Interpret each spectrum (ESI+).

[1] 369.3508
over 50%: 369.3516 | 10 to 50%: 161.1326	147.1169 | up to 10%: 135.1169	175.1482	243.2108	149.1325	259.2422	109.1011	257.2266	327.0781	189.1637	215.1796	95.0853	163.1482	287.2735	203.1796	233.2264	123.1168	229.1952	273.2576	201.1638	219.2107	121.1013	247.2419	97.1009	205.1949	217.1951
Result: Composition C27H45+; not identified further. RT = 1562 s.
Assigned peaks: 369.3516 C27H45+ (precursor); 287.2735 C21H35+ loss of C6H10; 273.2576 C20H33+ loss of C7H12; 259.2422 C19H31+; 257.2266 C19H29+; 247.2419 C18H31+; 243.2108 C18H27+; 233.2264 C17H29+; 229.1952 C17H25+; 219.2107 C16H27+; 217.1951 C16H25+; 215.1796 C16H23+; 205.1949 C15H25+; 203.1796 C15H23+; 201.1638 C15H21+; 189.1637 C14H21+; 175.1482 C13H19+; 163.1482 C12H19+; 161.1326 C12H17+; 149.1325 C11H17+; 147.1169 C11H15+; 135.1169 C10H15+; 123.1168 C9H15+; 121.1013 C9H13+; 109.1011 C8H13+; 97.1009 C7H13+; 95.0853 C7H11+

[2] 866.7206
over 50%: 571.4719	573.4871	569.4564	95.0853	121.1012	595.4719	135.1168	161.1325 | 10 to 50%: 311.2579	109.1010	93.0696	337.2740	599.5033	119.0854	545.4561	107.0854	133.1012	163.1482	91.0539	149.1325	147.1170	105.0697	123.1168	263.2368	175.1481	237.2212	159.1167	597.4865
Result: Lipid: TG 52:7 (C55H92O6, [M+NH4]+). Only the total of carbons and double bonds is known. RT = 1566 s.
Assigned peaks: 599.5033 C39H67O4+; 597.4865 C39H65O4+; 595.4719 C39H63O4+; 573.4871 C37H65O4+; 571.4719 C37H63O4+; 569.4564 C37H61O4+; 545.4561 C35H61O4+; 337.2740 C21H37O3+; 311.2579 C19H35O3+; 263.2368 C18H31O+; 237.2212 C16H29O+; 175.1481 C13H19+; 163.1482 C12H19+; 161.1325 C12H17+; 159.1167 C12H15+; 149.1325 C11H17+; 147.1170 C11H15+; 135.1168 C10H15+; 133.1012 C10H13+; 123.1168 C9H15+; 121.1012 C9H13+; 119.0854 C9H11+; 109.1010 C8H13+; 107.0854 C8H11+; 105.0697 C8H9+; 95.0853 C7H11+; 93.0696 C7H9+; 91.0539 C7H7+

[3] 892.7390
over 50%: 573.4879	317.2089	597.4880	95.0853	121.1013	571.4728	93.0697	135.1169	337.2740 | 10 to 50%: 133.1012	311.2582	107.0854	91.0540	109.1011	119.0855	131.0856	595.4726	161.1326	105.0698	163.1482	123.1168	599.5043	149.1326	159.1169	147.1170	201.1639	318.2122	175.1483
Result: Lipid: TG 54:8 (C57H94O6, [M+NH4]+). Sum composition; the individual chains are not resolved. RT = 1575 s.
Assigned peaks: 599.5043 C39H67O4+; 597.4880 C39H65O4+; 595.4726 C39H63O4+; 573.4879 C37H65O4+; 571.4728 C37H63O4+; 337.2740 C21H37O3+; 311.2582 C19H35O3+; 201.1639 C15H21+; 175.1483 C13H19+; 163.1482 C12H19+; 161.1326 C12H17+; 159.1169 C12H15+; 149.1326 C11H17+; 147.1170 C11H15+; 135.1169 C10H15+; 133.1012 C10H13+; 131.0856 C10H11+; 123.1168 C9H15+; 121.1013 C9H13+; 119.0855 C9H11+; 109.1011 C8H13+; 107.0854 C8H11+; 105.0698 C8H9+; 95.0853 C7H11+; 93.0697 C7H9+; 91.0540 C7H7+

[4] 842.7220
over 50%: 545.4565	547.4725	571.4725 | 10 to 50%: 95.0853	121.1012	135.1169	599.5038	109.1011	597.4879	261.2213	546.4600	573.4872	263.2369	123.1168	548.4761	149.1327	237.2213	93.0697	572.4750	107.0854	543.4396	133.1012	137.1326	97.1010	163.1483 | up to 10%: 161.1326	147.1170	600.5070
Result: Level 3: TG 50:5 | C53H92O6 | [M+NH4]+. RT = 1579 s.
Assigned peaks: 599.5038 C39H67O4+; 597.4879 C39H65O4+; 573.4872 C37H65O4+; 571.4725 C37H63O4+; 547.4725 C35H63O4+; 545.4565 C35H61O4+; 543.4396 C35H59O4+; 263.2369 C18H31O+; 261.2213 C18H29O+; 237.2213 C16H29O+; 163.1483 C12H19+; 161.1326 C12H17+; 149.1327 C11H17+; 147.1170 C11H15+; 137.1326 C10H17+; 135.1169 C10H15+; 133.1012 C10H13+; 123.1168 C9H15+; 121.1012 C9H13+; 109.1011 C8H13+; 107.0854 C8H11+; 97.1010 C7H13+; 95.0853 C7H11+; 93.0697 C7H9+

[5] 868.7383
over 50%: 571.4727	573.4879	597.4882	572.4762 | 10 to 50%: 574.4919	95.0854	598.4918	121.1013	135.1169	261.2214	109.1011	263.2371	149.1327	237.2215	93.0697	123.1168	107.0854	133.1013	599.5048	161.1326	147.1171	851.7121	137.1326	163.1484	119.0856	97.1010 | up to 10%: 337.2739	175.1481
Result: Level 3: TG 52:6 | C55H94O6 | [M+NH4]+. Only the total of carbons and double bonds is known. RT = 1581 s.
Assigned peaks: 851.7121 C55H95O6+ loss of NH3; 599.5048 C39H67O4+; 597.4882 C39H65O4+; 573.4879 C37H65O4+; 571.4727 C37H63O4+; 337.2739 C21H37O3+; 263.2371 C18H31O+; 261.2214 C18H29O+; 237.2215 C16H29O+; 175.1481 C13H19+; 163.1484 C12H19+; 161.1326 C12H17+; 149.1327 C11H17+; 147.1171 C11H15+; 137.1326 C10H17+; 135.1169 C10H15+; 133.1013 C10H13+; 123.1168 C9H15+; 121.1013 C9H13+; 119.0856 C9H11+; 109.1011 C8H13+; 107.0854 C8H11+; 97.1010 C7H13+; 95.0854 C7H11+; 93.0697 C7H9+

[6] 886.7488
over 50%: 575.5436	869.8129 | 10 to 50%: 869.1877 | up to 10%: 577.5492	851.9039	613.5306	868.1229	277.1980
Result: No annotation. RT = 1583 s

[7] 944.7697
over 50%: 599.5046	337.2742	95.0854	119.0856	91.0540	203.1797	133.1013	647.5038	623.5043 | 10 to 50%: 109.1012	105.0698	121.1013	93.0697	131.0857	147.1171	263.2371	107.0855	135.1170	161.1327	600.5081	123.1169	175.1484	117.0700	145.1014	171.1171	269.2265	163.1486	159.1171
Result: Level 3: TG 58:10 | C61H98O6 | [M+NH4]+. Sum composition; the individual chains are not resolved. RT = 1592 s.
Assigned peaks: 647.5038 C43H67O4+; 623.5043 C41H67O4+; 599.5046 C39H67O4+; 337.2742 C21H37O3+; 269.2265 C20H29+; 263.2371 C18H31O+; 203.1797 C15H23+; 175.1484 C13H19+; 171.1171 C13H15+; 163.1486 C12H19+; 161.1327 C12H17+; 159.1171 C12H15+; 147.1171 C11H15+; 145.1014 C11H13+; 135.1170 C10H15+; 133.1013 C10H13+; 131.0857 C10H11+; 123.1169 C9H15+; 121.1013 C9H13+; 119.0856 C9H11+; 117.0700 C9H9+; 109.1012 C8H13+; 107.0855 C8H11+; 105.0698 C8H9+; 95.0854 C7H11+; 93.0697 C7H9+; 91.0540 C7H7+

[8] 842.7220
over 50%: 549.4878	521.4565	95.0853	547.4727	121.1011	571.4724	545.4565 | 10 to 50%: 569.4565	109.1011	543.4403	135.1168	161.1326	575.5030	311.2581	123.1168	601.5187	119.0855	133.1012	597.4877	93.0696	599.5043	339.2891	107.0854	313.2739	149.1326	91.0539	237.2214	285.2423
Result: [M+NH4]+ of TG 50:5, C53H92O6 (rule-based lipid annotation). RT = 1593 s.
Assigned peaks: 601.5187 C39H69O4+; 599.5043 C39H67O4+; 597.4877 C39H65O4+; 575.5030 C37H67O4+; 571.4724 C37H63O4+; 569.4565 C37H61O4+; 549.4878 C35H65O4+; 547.4727 C35H63O4+; 545.4565 C35H61O4+; 543.4403 C35H59O4+; 521.4565 C33H61O4+; 339.2891 C21H39O3+; 313.2739 C19H37O3+; 311.2581 C19H35O3+; 285.2423 C17H33O3+; 237.2214 C16H29O+; 161.1326 C12H17+; 149.1326 C11H17+; 135.1168 C10H15+; 133.1012 C10H13+; 123.1168 C9H15+; 121.1011 C9H13+; 119.0855 C9H11+; 109.1011 C8H13+; 107.0854 C8H11+; 95.0853 C7H11+; 93.0696 C7H9+; 91.0539 C7H7+

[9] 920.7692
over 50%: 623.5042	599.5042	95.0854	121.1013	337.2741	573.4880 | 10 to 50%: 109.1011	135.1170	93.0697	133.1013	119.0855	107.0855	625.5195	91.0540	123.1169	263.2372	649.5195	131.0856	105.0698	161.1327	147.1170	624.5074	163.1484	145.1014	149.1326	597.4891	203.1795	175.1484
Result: Level 3: TG 56:8 | C59H98O6 | [M+NH4]+. Only the total of carbons and double bonds is known. RT = 1600 s.
Assigned peaks: 649.5195 C43H69O4+; 625.5195 C41H69O4+; 623.5042 C41H67O4+; 599.5042 C39H67O4+; 597.4891 C39H65O4+; 573.4880 C37H65O4+; 337.2741 C21H37O3+; 263.2372 C18H31O+; 203.1795 C15H23+; 175.1484 C13H19+; 163.1484 C12H19+; 161.1327 C12H17+; 149.1326 C11H17+; 147.1170 C11H15+; 145.1014 C11H13+; 135.1170 C10H15+; 133.1013 C10H13+; 131.0856 C10H11+; 123.1169 C9H15+; 121.1013 C9H13+; 119.0855 C9H11+; 109.1011 C8H13+; 107.0855 C8H11+; 105.0698 C8H9+; 95.0854 C7H11+; 93.0697 C7H9+; 91.0540 C7H7+

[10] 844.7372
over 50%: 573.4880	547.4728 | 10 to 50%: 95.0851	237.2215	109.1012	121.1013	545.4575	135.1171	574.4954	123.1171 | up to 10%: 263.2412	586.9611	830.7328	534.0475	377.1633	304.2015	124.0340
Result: triacylglycerol; TG 50:4; C53H94O6; [M+NH4]+. RT = 1604 s.
Assigned peaks: 574.4954 C37H66O4+•; 573.4880 C37H65O4+; 547.4728 C35H63O4+; 545.4575 C35H61O4+; 237.2215 C16H29O+; 135.1171 C10H15+; 123.1171 C9H15+; 121.1013 C9H13+; 109.1012 C8H13+; 95.0851 C7H11+

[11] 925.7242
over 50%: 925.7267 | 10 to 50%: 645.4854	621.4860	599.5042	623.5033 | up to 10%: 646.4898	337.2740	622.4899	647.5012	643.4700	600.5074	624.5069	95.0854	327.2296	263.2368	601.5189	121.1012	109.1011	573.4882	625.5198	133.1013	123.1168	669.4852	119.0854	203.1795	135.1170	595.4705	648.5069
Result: C59H98NaO6+; most likely C59H98O6 as [M+Na]+. No structure assigned. RT = 1606 s.
Assigned peaks: 925.7267 C59H98NaO6+ (precursor); 669.4852 C43H66NaO4+; 625.5198 C41H69O4+; 599.5042 C39H67O4+; 573.4882 C37H65O4+; 337.2740 C21H37O3+; 327.2296 C20H32NaO2+; 263.2368 C18H31O+; 203.1795 C15H23+; 135.1170 C10H15+; 133.1013 C10H13+; 123.1168 C9H15+; 121.1012 C9H13+; 119.0854 C9H11+; 109.1011 C8H13+; 95.0854 C7H11+

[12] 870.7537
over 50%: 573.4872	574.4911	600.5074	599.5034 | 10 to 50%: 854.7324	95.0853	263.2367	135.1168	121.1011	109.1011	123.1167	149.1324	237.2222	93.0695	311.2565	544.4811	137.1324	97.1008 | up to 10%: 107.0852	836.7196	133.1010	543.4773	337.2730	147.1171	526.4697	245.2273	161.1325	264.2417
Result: triacylglycerol; TG 52:5; C55H96O6; [M+NH4]+. RT = 1607 s.
Assigned peaks: 854.7324 C55H98O6+•; 599.5034 C39H67O4+; 573.4872 C37H65O4+; 543.4773 C36H63O3+; 337.2730 C21H37O3+; 263.2367 C18H31O+; 245.2273 C18H29+; 237.2222 C16H29O+; 161.1325 C12H17+; 149.1324 C11H17+; 147.1171 C11H15+; 137.1324 C10H17+; 135.1168 C10H15+; 133.1010 C10H13+; 123.1167 C9H15+; 121.1011 C9H13+; 109.1011 C8H13+; 107.0852 C8H11+; 97.1008 C7H13+; 95.0853 C7H11+; 93.0695 C7H9+

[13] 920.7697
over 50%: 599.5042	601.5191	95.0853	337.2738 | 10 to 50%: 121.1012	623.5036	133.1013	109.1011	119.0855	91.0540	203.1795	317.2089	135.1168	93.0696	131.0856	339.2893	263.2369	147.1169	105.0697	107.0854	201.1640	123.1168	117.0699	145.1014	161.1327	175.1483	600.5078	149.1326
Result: Lipid: TG 56:8 (C59H98O6, [M+NH4]+). Sum composition; the individual chains are not resolved. RT = 1608 s.
Assigned peaks: 623.5036 C41H67O4+; 601.5191 C39H69O4+; 599.5042 C39H67O4+; 339.2893 C21H39O3+; 337.2738 C21H37O3+; 263.2369 C18H31O+; 203.1795 C15H23+; 201.1640 C15H21+; 175.1483 C13H19+; 161.1327 C12H17+; 149.1326 C11H17+; 147.1169 C11H15+; 145.1014 C11H13+; 135.1168 C10H15+; 133.1013 C10H13+; 131.0856 C10H11+; 123.1168 C9H15+; 121.1012 C9H13+; 119.0855 C9H11+; 117.0699 C9H9+; 109.1011 C8H13+; 107.0854 C8H11+; 105.0697 C8H9+; 95.0853 C7H11+; 93.0696 C7H9+; 91.0540 C7H7+

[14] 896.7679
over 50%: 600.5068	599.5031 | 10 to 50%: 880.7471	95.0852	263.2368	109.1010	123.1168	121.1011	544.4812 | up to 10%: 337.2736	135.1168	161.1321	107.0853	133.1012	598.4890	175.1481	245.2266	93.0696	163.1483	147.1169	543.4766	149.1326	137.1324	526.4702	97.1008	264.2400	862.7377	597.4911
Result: Level 3: TG 54:6 | C57H98O6 | [M+NH4]+. RT = 1612 s.
Assigned peaks: 880.7471 C57H100O6+•; 599.5031 C39H67O4+; 543.4766 C36H63O3+; 337.2736 C21H37O3+; 263.2368 C18H31O+; 245.2266 C18H29+; 175.1481 C13H19+; 163.1483 C12H19+; 161.1321 C12H17+; 149.1326 C11H17+; 147.1169 C11H15+; 137.1324 C10H17+; 135.1168 C10H15+; 133.1012 C10H13+; 123.1168 C9H15+; 121.1011 C9H13+; 109.1010 C8H13+; 107.0853 C8H11+; 97.1008 C7H13+; 95.0852 C7H11+; 93.0696 C7H9+

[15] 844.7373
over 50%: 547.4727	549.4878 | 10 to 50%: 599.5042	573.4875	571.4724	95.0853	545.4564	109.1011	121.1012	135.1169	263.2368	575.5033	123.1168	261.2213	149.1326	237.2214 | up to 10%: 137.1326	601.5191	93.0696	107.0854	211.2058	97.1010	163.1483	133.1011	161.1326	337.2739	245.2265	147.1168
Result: [M+NH4]+ of TG 50:4, C53H94O6 (rule-based lipid annotation). Sum composition; the individual chains are not resolved. RT = 1613 s.
Assigned peaks: 601.5191 C39H69O4+; 599.5042 C39H67O4+; 575.5033 C37H67O4+; 573.4875 C37H65O4+; 571.4724 C37H63O4+; 549.4878 C35H65O4+; 547.4727 C35H63O4+; 545.4564 C35H61O4+; 337.2739 C21H37O3+; 263.2368 C18H31O+; 261.2213 C18H29O+; 245.2265 C18H29+; 237.2214 C16H29O+; 211.2058 C14H27O+; 163.1483 C12H19+; 161.1326 C12H17+; 149.1326 C11H17+; 147.1168 C11H15+; 137.1326 C10H17+; 135.1169 C10H15+; 133.1011 C10H13+; 123.1168 C9H15+; 121.1012 C9H13+; 109.1011 C8H13+; 107.0854 C8H11+; 97.1010 C7H13+; 95.0853 C7H11+; 93.0696 C7H9+

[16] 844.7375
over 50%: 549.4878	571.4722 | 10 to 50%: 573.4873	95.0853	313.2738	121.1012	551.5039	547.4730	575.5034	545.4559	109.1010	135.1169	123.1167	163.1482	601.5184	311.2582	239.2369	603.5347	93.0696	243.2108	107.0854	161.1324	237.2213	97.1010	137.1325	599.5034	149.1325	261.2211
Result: [M+NH4]+ of TG 50:4, C53H94O6 (rule-based lipid annotation). Only the total of carbons and double bonds is known. RT = 1623 s.
Assigned peaks: 603.5347 C39H71O4+; 601.5184 C39H69O4+; 599.5034 C39H67O4+; 575.5034 C37H67O4+; 573.4873 C37H65O4+; 571.4722 C37H63O4+; 551.5039 C35H67O4+; 549.4878 C35H65O4+; 547.4730 C35H63O4+; 545.4559 C35H61O4+; 313.2738 C19H37O3+; 311.2582 C19H35O3+; 261.2211 C18H29O+; 243.2108 C18H27+; 239.2369 C16H31O+; 237.2213 C16H29O+; 163.1482 C12H19+; 161.1324 C12H17+; 149.1325 C11H17+; 137.1325 C10H17+; 135.1169 C10H15+; 123.1167 C9H15+; 121.1012 C9H13+; 109.1010 C8H13+; 107.0854 C8H11+; 97.1010 C7H13+; 95.0853 C7H11+; 93.0696 C7H9+

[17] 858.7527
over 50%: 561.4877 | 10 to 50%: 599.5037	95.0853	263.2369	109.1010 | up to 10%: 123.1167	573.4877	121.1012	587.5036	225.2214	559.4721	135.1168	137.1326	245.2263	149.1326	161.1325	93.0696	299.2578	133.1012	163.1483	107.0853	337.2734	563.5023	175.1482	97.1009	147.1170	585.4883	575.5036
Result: [M+NH4]+ of TG 51:4, C54H96O6 (rule-based lipid annotation). Only the total of carbons and double bonds is known. RT = 1625 s.
Assigned peaks: 599.5037 C39H67O4+; 587.5036 C38H67O4+; 573.4877 C37H65O4+; 561.4877 C36H65O4+; 559.4721 C36H63O4+; 263.2369 C18H31O+; 245.2263 C18H29+; 225.2214 C15H29O+; 161.1325 C12H17+; 149.1326 C11H17+; 137.1326 C10H17+; 135.1168 C10H15+; 123.1167 C9H15+; 121.1012 C9H13+; 109.1010 C8H13+; 95.0853 C7H11+

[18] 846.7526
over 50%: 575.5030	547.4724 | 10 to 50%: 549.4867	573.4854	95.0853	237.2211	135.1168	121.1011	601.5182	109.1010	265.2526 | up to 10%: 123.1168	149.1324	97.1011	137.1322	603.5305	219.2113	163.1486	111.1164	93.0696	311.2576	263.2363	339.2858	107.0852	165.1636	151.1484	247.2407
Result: Lipid: TG 50:3 (C53H96O6, [M+NH4]+). Only the total of carbons and double bonds is known. RT = 1632 s.
Assigned peaks: 601.5182 C39H69O4+; 575.5030 C37H67O4+; 573.4854 C37H65O4+; 549.4867 C35H65O4+; 547.4724 C35H63O4+; 265.2526 C18H33O+; 237.2211 C16H29O+; 219.2113 C16H27+; 163.1486 C12H19+; 149.1324 C11H17+; 137.1322 C10H17+; 135.1168 C10H15+; 123.1168 C9H15+; 121.1011 C9H13+; 111.1164 C8H15+; 109.1010 C8H13+; 97.1011 C7H13+; 95.0853 C7H11+

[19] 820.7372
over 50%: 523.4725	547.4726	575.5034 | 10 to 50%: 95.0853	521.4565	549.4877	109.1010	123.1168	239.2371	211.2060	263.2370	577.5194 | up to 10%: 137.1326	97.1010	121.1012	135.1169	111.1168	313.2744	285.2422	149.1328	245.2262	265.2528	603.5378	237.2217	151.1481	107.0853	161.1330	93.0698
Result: [M+NH4]+ of TG 48:2, C51H94O6 (rule-based lipid annotation). Sum composition; the individual chains are not resolved. RT = 1639 s.
Assigned peaks: 577.5194 C37H69O4+; 575.5034 C37H67O4+; 549.4877 C35H65O4+; 547.4726 C35H63O4+; 523.4725 C33H63O4+; 521.4565 C33H61O4+; 313.2744 C19H37O3+; 285.2422 C17H33O3+; 263.2370 C18H31O+; 239.2371 C16H31O+; 211.2060 C14H27O+; 149.1328 C11H17+; 137.1326 C10H17+; 135.1169 C10H15+; 123.1168 C9H15+; 121.1012 C9H13+; 111.1168 C8H15+; 109.1010 C8H13+; 97.1010 C7H13+; 95.0853 C7H11+

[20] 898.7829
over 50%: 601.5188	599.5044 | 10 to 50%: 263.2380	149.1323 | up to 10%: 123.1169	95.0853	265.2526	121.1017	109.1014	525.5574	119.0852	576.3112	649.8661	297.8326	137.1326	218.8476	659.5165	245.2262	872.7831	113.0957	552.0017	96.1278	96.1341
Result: Level 3: TG 54:5 | C57H100O6 | [M+NH4]+. RT = 1640 s.
Assigned peaks: 601.5188 C39H69O4+; 599.5044 C39H67O4+; 265.2526 C18H33O+; 263.2380 C18H31O+; 245.2262 C18H29+; 149.1323 C11H17+; 137.1326 C10H17+; 123.1169 C9H15+; 121.1017 C9H13+; 119.0852 C9H11+; 113.0957 C7H13O+; 109.1014 C8H13+; 95.0853 C7H11+

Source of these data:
Source: Homo sapiens
Mass spectrometer: LTQ Velos ETD
Method: LC-MS/MS lipidomics, positive mode
Material: blood plasma
Project: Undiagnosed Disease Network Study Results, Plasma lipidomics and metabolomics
